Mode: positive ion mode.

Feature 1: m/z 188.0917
strong (>30%): 188.092 [C8H14NO4+ precursor] 170.081 [C8H12NO3+ (H2O lost)] 128.071 [C6H10NO2+ (C2H4O2 lost)] 126.055 [C6H8NO2+ (C2H6O2 lost)] 111.044 [C6H7O2+ (C2H7NO2 lost)] 84.045 [C4H6NO+ (C4H8O3 lost)]
medium (5-30%): 156.066 [C7H10NO3+ (CH4O lost)] 152.071 [C8H10NO2+ (2 H2O lost)] 146.081 [C6H12NO3+ (C2H2O lost)] 142.123 142.086 [C7H12NO2+ (CH2O2 lost)] 129.055 [C6H9O3+ (C2H5NO lost)] 128.107 124.076 [C7H10NO+ (CH2O2 + H2O lost)] 114.055 [C5H8NO2+ (C3H6O2 lost)] 110.061 [C6H8NO+ (C2H6O3 lost)] 100.076 [C5H10NO+ (C3H4O3 lost)] 98.097 [C6H12N+ (C2H2O4 lost)] 98.060 [C5H8NO+ (C3H6O3 lost)] 96.045 [C5H6NO+ (C3H8O3 lost)] 86.061 [C4H8NO+ (C4H6O3 lost)] 85.029 [C4H5O2+ (C4H9NO2 lost)] 83.050 [C5H7O+ (C3H7NO3 lost)] 82.066 [C5H8N+ (C3H6O4 lost)]
weak (<5%): 160.076 130.087 [C6H12NO2+ (C2H2O2 lost)] 99.045 [C5H7O2+ (C3H7NO2 lost)] 97.029 [C5H5O2+ (C3H9NO2 lost)]
Call: Composition C8H14NO4+; not identified further. Class: Organooxygen compounds. Elutes at 57 s.

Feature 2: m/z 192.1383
strong (>30%): 192.138 [C12H18NO+ precursor] 119.049 [C8H7O+ (C4H11N lost)]
medium (5-30%): 174.149 156.139 100.076 [C5H10NO+ (C7H8 lost)] 98.097 [C6H12N+ (C6H6O lost)]
weak (<5%): 174.113 174.091 164.107 164.070 160.097 156.066 146.096 146.060 138.127 133.065 132.066 128.071 118.087 116.107 114.055 109.065 [C7H9O+ (C5H9N lost)] 105.071 99.045 98.061 91.055 88.076 86.061
Call: Composition C12H18NO+; not identified further. Class: Benzene and substituted derivatives. Elutes at 52 s.

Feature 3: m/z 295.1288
strong (>30%): 295.131 [C14H19N2O5+ precursor]
medium (5-30%): 277.119 [C14H17N2O4+ (H2O lost)] 277.082 251.101 249.126
weak (<5%): 278.101 259.108 [C14H15N2O3+ (2 H2O lost)] 251.139 [C13H19N2O3+ (CO2 lost)] 249.087 [C12H13N2O4+ (C2H6O lost)] 235.108 [C12H15N2O3+ (C2H4O2 lost)] 233.129 [C13H17N2O2+ (CH2O3 lost)] 232.098 [C13H14NO3+ (CH5NO2 lost)] 231.113 [C13H15N2O2+ (CH2O2 + H2O lost)] 205.098 [C11H13N2O2+ (C3H6O3 lost)] 176.071 [C10H10NO2+ (C4H9NO3 lost)] 164.070 [C9H10NO2+ (C5H9NO3 lost)] 161.097 [C11H13O+ (C3H6N2O4 lost)] 159.081 [C11H11O+ (C3H8N2O4 lost)] 147.081 [C10H11O+ (C4H8N2O4 lost)] 138.055 [C7H8NO2+ (C7H11NO3 lost)] 125.060 [C7H9O2+ (C7H10N2O3 lost)] 123.080 [C8H11O+ (C6H8N2O4 lost)] 122.072 119.086 [C9H11+ (C5H8N2O5 lost)] 111.045 [C6H7O2+ (C8H12N2O3 lost)] 105.070 [C8H9+ (C6H10N2O5 lost)] 85.029 [C4H5O2+] 81.071 [C6H9+]
Call: Composition C14H19N2O5+; not identified further. Elutes at 58 s.

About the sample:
Source given for the study: environmental samples
Mass spectrometer: Q Exactive
Preparation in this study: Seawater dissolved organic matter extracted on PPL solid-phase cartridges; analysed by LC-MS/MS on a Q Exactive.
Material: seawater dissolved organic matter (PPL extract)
Setting: coastal survey (SMART)
Extract: PPL solid phase extraction
Title: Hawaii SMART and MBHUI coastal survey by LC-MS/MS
